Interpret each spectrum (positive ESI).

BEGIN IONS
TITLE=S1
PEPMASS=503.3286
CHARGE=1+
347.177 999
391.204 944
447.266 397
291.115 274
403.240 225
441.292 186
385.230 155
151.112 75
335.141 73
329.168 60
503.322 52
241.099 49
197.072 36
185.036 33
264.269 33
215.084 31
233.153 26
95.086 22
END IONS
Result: Ion C30H48O4P+, likely [M+H]+ of C30H47O4P; structure open. Class: Benzene and substituted derivatives. It comes off at 32.6 min.
Ranked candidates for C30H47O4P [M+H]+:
bis(2,4-ditert-butylphenyl) 2-hydroxyethyl phosphite, CC(C)(C)c1ccc(OP(OCCO)Oc2ccc(C(C)(C)C)cc2C(C)(C)C)c(C(C)(C)C)c1 (42%)
none of these (58%)
Assigned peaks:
151.112 C10H15O+
241.099 C12H18O3P+
291.115 C16H20O3P+
335.141 C18H24O4P+
347.177 C20H28O3P+
391.204 C22H32O4P+
403.240 C24H36O3P+
447.266 C26H40O4P+ loss of C4H8

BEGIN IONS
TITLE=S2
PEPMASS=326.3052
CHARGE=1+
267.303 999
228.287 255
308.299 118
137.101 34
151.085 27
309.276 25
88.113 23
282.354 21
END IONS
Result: Composition C20H40NO2+; not identified further. It comes off at 32.9 min.
Assigned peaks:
267.303 C19H39+ loss of CHNO2

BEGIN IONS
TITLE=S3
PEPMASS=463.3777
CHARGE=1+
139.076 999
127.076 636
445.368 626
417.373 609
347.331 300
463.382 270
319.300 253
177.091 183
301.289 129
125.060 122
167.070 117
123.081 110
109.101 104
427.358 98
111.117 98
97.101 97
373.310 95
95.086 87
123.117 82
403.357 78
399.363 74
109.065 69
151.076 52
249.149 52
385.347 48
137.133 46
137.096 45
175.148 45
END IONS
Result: Composition C29H51O4+; not identified further. It comes off at 33.5 min.
Assigned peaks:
95.086 C7H11+
97.101 C7H13+
109.065 C7H9O+
109.101 C8H13+
111.117 C8H15+
123.081 C8H11O+
123.117 C9H15+
125.060 C7H9O2+
127.076 C7H11O2+
137.096 C9H13O+
137.133 C10H17+
139.076 C8H11O2+
151.076 C9H11O2+
167.070 C9H11O3+
175.148 C13H19+
177.091 C11H13O2+
249.149 C15H21O3+
301.289 C22H37+
319.300 C22H39O+
347.331 C24H43O+
373.310 C25H41O2+ loss of C4H10O2
385.347 C27H45O+ loss of C2H6O3
399.363 C28H47O+ loss of CH2O2 + H2O
403.357 C27H47O2+ loss of C2H4O2
417.373 C28H49O2+ loss of CH2O2
427.358 C29H47O2+ loss of 2 H2O
445.368 C29H49O3+ loss of H2O
463.382 precursor

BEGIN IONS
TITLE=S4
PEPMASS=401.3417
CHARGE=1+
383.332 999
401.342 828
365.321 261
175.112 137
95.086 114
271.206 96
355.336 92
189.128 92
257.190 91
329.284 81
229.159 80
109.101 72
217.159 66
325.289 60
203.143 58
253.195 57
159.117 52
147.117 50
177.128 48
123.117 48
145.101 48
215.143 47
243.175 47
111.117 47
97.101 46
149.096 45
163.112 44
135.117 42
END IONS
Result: Composition C27H45O2+; not identified further. Class: Steroids and steroid derivatives. It comes off at 34.2 min.
Assigned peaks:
95.086 C7H11+
97.101 C7H13+
109.101 C8H13+
111.117 C8H15+
123.117 C9H15+
135.117 C10H15+
145.101 C11H13+
147.117 C11H15+
149.096 C10H13O+
159.117 C12H15+
163.112 C11H15O+
175.112 C12H15O+
177.128 C12H17O+
189.128 C13H17O+
203.143 C14H19O+
215.143 C15H19O+
217.159 C15H21O+
229.159 C16H21O+
243.175 C17H23O+
257.190 C18H25O+
271.206 C19H27O+
325.289 C24H37+ loss of C3H8O2
329.284 C23H37O+ loss of C4H8O
355.336 C26H43+ loss of CH2O2
365.321 C27H41+ loss of 2 H2O
383.332 C27H43O+ loss of H2O
401.342 precursor

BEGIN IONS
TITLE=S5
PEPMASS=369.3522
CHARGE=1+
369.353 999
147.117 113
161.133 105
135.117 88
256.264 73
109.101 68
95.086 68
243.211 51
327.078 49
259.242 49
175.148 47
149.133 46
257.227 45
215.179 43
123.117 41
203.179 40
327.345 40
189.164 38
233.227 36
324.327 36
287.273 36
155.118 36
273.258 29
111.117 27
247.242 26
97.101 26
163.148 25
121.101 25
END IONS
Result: Composition C27H45+; not identified further. Class: Steroids and steroid derivatives. It comes off at 34.4 min.
Assigned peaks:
95.086 C7H11+
97.101 C7H13+
109.101 C8H13+
111.117 C8H15+
121.101 C9H13+
123.117 C9H15+
135.117 C10H15+
147.117 C11H15+
149.133 C11H17+
161.133 C12H17+
163.148 C12H19+
175.148 C13H19+
189.164 C14H21+
203.179 C15H23+
215.179 C16H23+
233.227 C17H29+
243.211 C18H27+
247.242 C18H31+
257.227 C19H29+
259.242 C19H31+
273.258 C20H33+ loss of C7H12
287.273 C21H35+ loss of C6H10
369.353 precursor

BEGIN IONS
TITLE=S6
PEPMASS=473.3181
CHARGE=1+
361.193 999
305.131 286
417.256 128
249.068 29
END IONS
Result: Ion C29H46O3P+, likely [M+H]+ of C29H45O3P; structure open. Class: Benzene and substituted derivatives. It comes off at 35.8 min.
Ranked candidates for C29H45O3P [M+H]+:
CC(C)(C)c1ccc(OP(C)(=O)Oc2ccc(C(C)(C)C)cc2C(C)(C)C)c(C(C)(C)C)c1 (25%)
bis(2,4-ditert-butylphenyl) methyl phosphite, COP(Oc1ccc(C(C)(C)C)cc1C(C)(C)C)Oc1ccc(C(C)(C)C)cc1C(C)(C)C (14%)
Cc1cc(C(C)(C)C)c(OP(O)Oc2ccc(C(C)(C)C)cc2C(C)(C)C)c(C(C)(C)C)c1 (11%)
none of these (50%)
Assigned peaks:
305.131 C17H22O3P+
361.193 C21H30O3P+
417.256 C25H38O3P+ loss of C4H8

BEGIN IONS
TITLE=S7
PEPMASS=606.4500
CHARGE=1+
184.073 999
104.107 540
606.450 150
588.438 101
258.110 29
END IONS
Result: [M+H]+ of LPC 24:1, C32H64NO7P (rule-based lipid annotation). It comes off at 36.2 min.
Assigned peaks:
104.107 C5H14NO+
184.073 C5H15NO4P+
588.438 C32H63NO6P+ loss of H2O
606.450 precursor

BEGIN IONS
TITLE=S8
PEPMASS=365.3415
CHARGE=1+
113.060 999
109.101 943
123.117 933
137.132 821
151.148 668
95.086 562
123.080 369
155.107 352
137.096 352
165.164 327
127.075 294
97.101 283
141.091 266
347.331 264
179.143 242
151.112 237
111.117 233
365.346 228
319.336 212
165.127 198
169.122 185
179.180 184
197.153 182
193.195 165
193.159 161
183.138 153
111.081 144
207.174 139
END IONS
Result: Composition C24H45O2+; not identified further. It comes off at 36.3 min.
Assigned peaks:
95.086 C7H11+
97.101 C7H13+
109.101 C8H13+
111.081 C7H11O+
111.117 C8H15+
113.060 C6H9O2+
123.080 C8H11O+
123.117 C9H15+
127.075 C7H11O2+
137.096 C9H13O+
137.132 C10H17+
141.091 C8H13O2+
151.112 C10H15O+
151.148 C11H19+
155.107 C9H15O2+
165.127 C11H17O+
165.164 C12H21+
169.122 C10H17O2+
179.143 C12H19O+
179.180 C13H23+
183.138 C11H19O2+
193.159 C13H21O+
193.195 C14H25+
197.153 C12H21O2+
207.174 C14H23O+
319.336 C23H43+ loss of CH2O2
347.331 C24H43O+ loss of H2O
365.346 precursor

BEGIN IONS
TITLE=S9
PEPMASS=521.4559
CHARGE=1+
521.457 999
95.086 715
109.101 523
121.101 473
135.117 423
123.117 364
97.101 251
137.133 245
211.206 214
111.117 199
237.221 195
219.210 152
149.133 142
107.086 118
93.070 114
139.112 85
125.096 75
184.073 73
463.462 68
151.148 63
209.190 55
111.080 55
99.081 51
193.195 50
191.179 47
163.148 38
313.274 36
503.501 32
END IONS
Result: Ion C33H61O4+, likely [M+H-H2O]+ of C33H62O5; structure open. Class: Glycerolipids. It comes off at 36.5 min.
Assigned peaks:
93.070 C7H9+
95.086 C7H11+
97.101 C7H13+
99.081 C6H11O+
107.086 C8H11+
109.101 C8H13+
111.080 C7H11O+
111.117 C8H15+
121.101 C9H13+
123.117 C9H15+
125.096 C8H13O+
135.117 C10H15+
137.133 C10H17+
139.112 C9H15O+
149.133 C11H17+
151.148 C11H19+
163.148 C12H19+
191.179 C14H23+
193.195 C14H25+
209.190 C14H25O+
211.206 C14H27O+
219.210 C16H27+
237.221 C16H29O+
313.274 C19H37O3+
521.457 precursor

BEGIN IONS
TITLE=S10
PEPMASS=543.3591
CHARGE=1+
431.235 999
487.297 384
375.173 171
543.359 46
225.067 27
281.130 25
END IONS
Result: Ion C33H52O4P+, likely [M+H]+ of C33H51O4P; structure open. It comes off at 36.9 min.
Ranked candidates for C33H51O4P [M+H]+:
CCC(C)OP1(=O)Oc2c(cc(C(C)(C)C)cc2C(C)(C)C)Cc2cc(C(C)(C)C)cc(C(C)(C)C)c2O1 (14%)
none of these (86%)
Assigned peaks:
375.173 C21H28O4P+
431.235 C25H36O4P+
487.297 C29H44O4P+ loss of C4H8
543.359 precursor

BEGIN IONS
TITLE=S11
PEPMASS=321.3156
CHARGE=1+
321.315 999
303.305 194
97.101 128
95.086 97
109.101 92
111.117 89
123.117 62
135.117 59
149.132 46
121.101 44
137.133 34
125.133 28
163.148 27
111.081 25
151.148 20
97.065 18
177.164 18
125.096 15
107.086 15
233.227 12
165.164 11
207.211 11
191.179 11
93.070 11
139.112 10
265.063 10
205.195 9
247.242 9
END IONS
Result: Level 3: related to the [M+H-H2O]+ ion of Lactobacillic acid, CCCCCCC1CC1CCCCCCCCCC(=O)O, with +C3H6 (+42.0470 Da). That gives C22H41O+. It comes off at 36.9 min.
Assigned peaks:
93.070 C7H9+
95.086 C7H11+
97.065 C6H9O+
97.101 C7H13+
107.086 C8H11+
109.101 C8H13+
111.081 C7H11O+
111.117 C8H15+
121.101 C9H13+
123.117 C9H15+
125.096 C8H13O+
125.133 C9H17+
135.117 C10H15+
137.133 C10H17+
139.112 C9H15O+
149.132 C11H17+
151.148 C11H19+
163.148 C12H19+
165.164 C12H21+
177.164 C13H21+
191.179 C14H23+
205.195 C15H25+
207.211 C15H27+
233.227 C17H29+ loss of C5H12O
247.242 C18H31+ loss of C4H10O
303.305 C22H39+ loss of H2O
321.315 precursor

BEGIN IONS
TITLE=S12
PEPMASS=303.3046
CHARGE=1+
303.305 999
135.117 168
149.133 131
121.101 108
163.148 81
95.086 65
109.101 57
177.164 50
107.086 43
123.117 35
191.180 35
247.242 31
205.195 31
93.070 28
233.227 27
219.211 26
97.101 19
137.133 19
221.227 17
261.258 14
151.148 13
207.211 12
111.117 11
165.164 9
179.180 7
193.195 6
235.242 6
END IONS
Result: Composition C22H39+; not identified further. It comes off at 37.1 min.
Ranked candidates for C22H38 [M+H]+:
CCC=CCC=CCC=CCC=CCCCCCCCCC (in silico) (11%)
none of these (89%)
Assigned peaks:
93.070 C7H9+
95.086 C7H11+
97.101 C7H13+
107.086 C8H11+
109.101 C8H13+
111.117 C8H15+
121.101 C9H13+
123.117 C9H15+
135.117 C10H15+
137.133 C10H17+
149.133 C11H17+
151.148 C11H19+
163.148 C12H19+
165.164 C12H21+
177.164 C13H21+
179.180 C13H23+
191.180 C14H23+
205.195 C15H25+ loss of C7H14
207.211 C15H27+ loss of C7H12
219.211 C16H27+ loss of C6H12
221.227 C16H29+ loss of C6H10
233.227 C17H29+ loss of C5H10
247.242 C18H31+ loss of C4H8
261.258 C19H33+ loss of C3H6
303.305 precursor

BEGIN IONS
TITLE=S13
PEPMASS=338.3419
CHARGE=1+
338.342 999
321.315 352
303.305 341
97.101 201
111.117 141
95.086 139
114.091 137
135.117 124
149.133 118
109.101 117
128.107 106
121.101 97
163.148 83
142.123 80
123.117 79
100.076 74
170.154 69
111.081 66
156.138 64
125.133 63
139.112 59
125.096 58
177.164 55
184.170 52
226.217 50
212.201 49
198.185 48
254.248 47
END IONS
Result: Ion C22H44NO+, likely [M+H]+ of C22H43NO; structure open. Class: Fatty Acyls. It comes off at 37.5 min.
Assigned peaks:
95.086 C7H11+
97.101 C7H13+
100.076 C5H10NO+
109.101 C8H13+
111.081 C7H11O+
111.117 C8H15+
114.091 C6H12NO+
121.101 C9H13+
123.117 C9H15+
125.096 C8H13O+
125.133 C9H17+
128.107 C7H14NO+
135.117 C10H15+
139.112 C9H15O+
142.123 C8H16NO+
149.133 C11H17+
156.138 C9H18NO+
163.148 C12H19+
170.154 C10H20NO+
177.164 C13H21+
184.170 C11H22NO+
198.185 C12H24NO+
212.201 C13H26NO+
226.217 C14H28NO+
254.248 C16H32NO+ loss of C6H12
303.305 C22H39+ loss of H2O + NH3
321.315 C22H41O+ loss of NH3
338.342 precursor

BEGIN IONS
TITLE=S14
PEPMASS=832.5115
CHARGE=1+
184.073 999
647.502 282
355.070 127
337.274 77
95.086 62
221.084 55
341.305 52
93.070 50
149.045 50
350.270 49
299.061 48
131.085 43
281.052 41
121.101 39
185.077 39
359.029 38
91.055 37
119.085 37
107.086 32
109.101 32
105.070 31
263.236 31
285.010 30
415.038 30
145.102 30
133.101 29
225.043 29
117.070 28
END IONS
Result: [M+H]+ of PS 40:8, C46H74NO10P. It comes off at 38.1 min.
Assigned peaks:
93.070 C7H9+
95.086 C7H11+
131.085 C10H11+
149.045 C5H9O5+
184.073 C5H15NO4P+
337.274 C21H37O3+
341.305 C21H41O3+
350.270 C21H36NO3+

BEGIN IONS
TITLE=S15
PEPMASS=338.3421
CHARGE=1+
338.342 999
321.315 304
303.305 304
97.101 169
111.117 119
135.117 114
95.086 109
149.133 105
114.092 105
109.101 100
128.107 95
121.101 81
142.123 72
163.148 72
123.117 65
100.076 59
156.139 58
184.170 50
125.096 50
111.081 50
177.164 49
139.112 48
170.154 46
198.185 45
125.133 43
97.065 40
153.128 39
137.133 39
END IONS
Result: Ion C22H44NO+, likely [M+H]+ of C22H43NO; structure open. Class: Fatty Acyls. It comes off at 38.6 min.
Assigned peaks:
95.086 C7H11+
97.065 C6H9O+
97.101 C7H13+
100.076 C5H10NO+
109.101 C8H13+
111.081 C7H11O+
111.117 C8H15+
114.092 C6H12NO+
121.101 C9H13+
123.117 C9H15+
125.096 C8H13O+
125.133 C9H17+
128.107 C7H14NO+
135.117 C10H15+
137.133 C10H17+
139.112 C9H15O+
142.123 C8H16NO+
149.133 C11H17+
153.128 C10H17O+
156.139 C9H18NO+
163.148 C12H19+
170.154 C10H20NO+
177.164 C13H21+
184.170 C11H22NO+
198.185 C12H24NO+
303.305 C22H39+ loss of H2O + NH3
321.315 C22H41O+ loss of NH3
338.342 precursor

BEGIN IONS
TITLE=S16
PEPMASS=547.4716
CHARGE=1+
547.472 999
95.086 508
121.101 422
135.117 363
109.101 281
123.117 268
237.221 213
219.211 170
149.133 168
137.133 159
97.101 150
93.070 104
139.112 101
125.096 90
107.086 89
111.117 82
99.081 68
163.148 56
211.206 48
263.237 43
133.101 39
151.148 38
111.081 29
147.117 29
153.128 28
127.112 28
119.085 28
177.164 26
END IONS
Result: Ion C35H63O4+, likely [M+H-H2O]+ of C35H64O5; structure open. Class: Glycerolipids. It comes off at 38.6 min.
Assigned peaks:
93.070 C7H9+
95.086 C7H11+
97.101 C7H13+
99.081 C6H11O+
107.086 C8H11+
109.101 C8H13+
111.081 C7H11O+
111.117 C8H15+
119.085 C9H11+
121.101 C9H13+
123.117 C9H15+
125.096 C8H13O+
127.112 C8H15O+
133.101 C10H13+
135.117 C10H15+
137.133 C10H17+
139.112 C9H15O+
147.117 C11H15+
149.133 C11H17+
151.148 C11H19+
153.128 C10H17O+
163.148 C12H19+
177.164 C13H21+
211.206 C14H27O+
219.211 C16H27+
237.221 C16H29O+
263.237 C18H31O+
547.472 precursor

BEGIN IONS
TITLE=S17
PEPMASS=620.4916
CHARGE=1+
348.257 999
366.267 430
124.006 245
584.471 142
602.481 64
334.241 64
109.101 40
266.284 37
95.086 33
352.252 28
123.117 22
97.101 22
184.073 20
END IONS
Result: Ion C34H70NO6S+, likely [M+H]+ of C34H69NO6S; structure open. Class: Fatty Acyls. It comes off at 38.8 min.
Ranked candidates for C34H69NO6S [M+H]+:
CCCCCCCCCCCCCCCC(O)C(CS(=O)(=O)O)NC(=O)C(O)CCCCCCCCCCCCCC (21%)
CC(C)CCCCCCCCCCCCC(O)C(CS(=O)(=O)O)NC(=O)C(O)CCCCCCCCCCCC(C)C (in silico) (4%)
none of these (75%)
Assigned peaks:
109.101 C8H13+
124.006 C2H6NO3S+
334.241 C17H36NO3S+
348.257 C18H38NO3S+
366.267 C18H40NO4S+
584.471 C34H66NO4S+ loss of 2 H2O
602.481 C34H68NO5S+ loss of H2O

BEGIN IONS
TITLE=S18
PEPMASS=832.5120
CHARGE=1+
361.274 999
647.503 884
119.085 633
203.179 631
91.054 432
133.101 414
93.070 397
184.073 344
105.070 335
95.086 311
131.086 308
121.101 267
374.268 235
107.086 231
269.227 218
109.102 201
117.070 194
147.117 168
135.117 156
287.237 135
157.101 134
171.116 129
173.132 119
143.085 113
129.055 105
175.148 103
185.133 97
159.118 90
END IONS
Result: Level 3: PS 40:8 | C46H74NO10P | [M+H]+. It comes off at 39.1 min.
Assigned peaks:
91.054 C7H7+
93.070 C7H9+
95.086 C7H11+
105.070 C8H9+
107.086 C8H11+
109.102 C8H13+
117.070 C9H9+
119.085 C9H11+
121.101 C9H13+
129.055 C6H9O3+
131.086 C10H11+
133.101 C10H13+
135.117 C10H15+
143.085 C11H11+
147.117 C11H15+
157.101 C12H13+
159.118 C12H15+
171.116 C13H15+
173.132 C13H17+
175.148 C13H19+
185.133 C14H17+
203.179 C15H23+
269.227 C20H29+
287.237 C20H31O+
361.274 C23H37O3+
374.268 C23H36NO3+

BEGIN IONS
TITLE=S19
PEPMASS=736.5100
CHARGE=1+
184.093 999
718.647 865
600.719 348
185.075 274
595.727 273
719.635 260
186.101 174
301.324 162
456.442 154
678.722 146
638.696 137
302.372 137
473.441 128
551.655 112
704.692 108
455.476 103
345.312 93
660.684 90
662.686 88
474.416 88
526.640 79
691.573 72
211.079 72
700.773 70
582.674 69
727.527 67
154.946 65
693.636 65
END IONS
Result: No annotation. It comes off at 39.1 min.

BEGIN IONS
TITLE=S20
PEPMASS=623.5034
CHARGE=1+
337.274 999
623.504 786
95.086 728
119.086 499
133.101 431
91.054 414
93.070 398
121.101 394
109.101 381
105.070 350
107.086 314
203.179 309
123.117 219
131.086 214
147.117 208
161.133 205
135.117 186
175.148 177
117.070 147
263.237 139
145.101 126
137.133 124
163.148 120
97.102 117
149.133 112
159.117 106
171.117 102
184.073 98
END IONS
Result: Ion C41H67O4+, likely [M+H-H2O]+ of C41H68O5; structure open. Class: Glycerolipids. It comes off at 39.2 min.
Assigned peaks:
91.054 C7H7+
93.070 C7H9+
95.086 C7H11+
97.102 C7H13+
105.070 C8H9+
107.086 C8H11+
109.101 C8H13+
117.070 C9H9+
119.086 C9H11+
121.101 C9H13+
123.117 C9H15+
131.086 C10H11+
133.101 C10H13+
135.117 C10H15+
137.133 C10H17+
145.101 C11H13+
147.117 C11H15+
149.133 C11H17+
159.117 C12H15+
161.133 C12H17+
163.148 C12H19+
171.117 C13H15+
175.148 C13H19+
203.179 C15H23+
263.237 C18H31O+
337.274 C21H37O3+
623.504 precursor

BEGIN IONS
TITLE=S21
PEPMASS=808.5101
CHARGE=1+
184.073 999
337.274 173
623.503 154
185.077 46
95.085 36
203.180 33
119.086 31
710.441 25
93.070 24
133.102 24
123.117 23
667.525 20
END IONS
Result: Ion C44H75NO10P+, likely [M+H]+ of C44H74NO10P; structure open. Class: Glycerophospholipids. It comes off at 39.3 min.
Assigned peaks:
184.073 C5H15NO4P+
337.274 C21H37O3+

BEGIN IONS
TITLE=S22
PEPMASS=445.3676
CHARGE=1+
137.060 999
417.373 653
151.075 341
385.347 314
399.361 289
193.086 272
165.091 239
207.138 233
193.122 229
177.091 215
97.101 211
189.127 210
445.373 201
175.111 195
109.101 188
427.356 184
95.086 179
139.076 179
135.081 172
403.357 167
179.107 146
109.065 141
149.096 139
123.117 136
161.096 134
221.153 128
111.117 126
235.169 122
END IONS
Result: Composition C29H49O3+; not identified further. Class: Prenol lipids. It comes off at 39.4 min.
Assigned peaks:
95.086 C7H11+
97.101 C7H13+
109.065 C7H9O+
109.101 C8H13+
111.117 C8H15+
123.117 C9H15+
135.081 C9H11O+
137.060 C8H9O2+
139.076 C8H11O2+
149.096 C10H13O+
151.075 C9H11O2+
161.096 C11H13O+
165.091 C10H13O2+
175.111 C12H15O+
177.091 C11H13O2+
179.107 C11H15O2+
189.127 C13H17O+
193.086 C11H13O3+
193.122 C12H17O2+
207.138 C13H19O2+
221.153 C14H21O2+
235.169 C15H23O2+
385.347 C27H45O+ loss of C2H4O2
399.361 C28H47O+ loss of CH2O2
403.357 C27H47O2+ loss of C2H2O
417.373 C28H49O2+ loss of CO
427.356 C29H47O2+ loss of H2O
445.373 precursor

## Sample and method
Organism or sample type: Mus musculus; MERS coronavirus
Acquired on: LTQ Orbitrap Velos
Strain: C57BL/6J-hDPP4
Time: day 2
Material: lung
Method: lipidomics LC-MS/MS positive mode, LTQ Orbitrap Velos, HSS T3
Treatment: icMERS-CoV MA1 infection, 5x10^4 pfu
Dose: 5x10^4 pfu
Data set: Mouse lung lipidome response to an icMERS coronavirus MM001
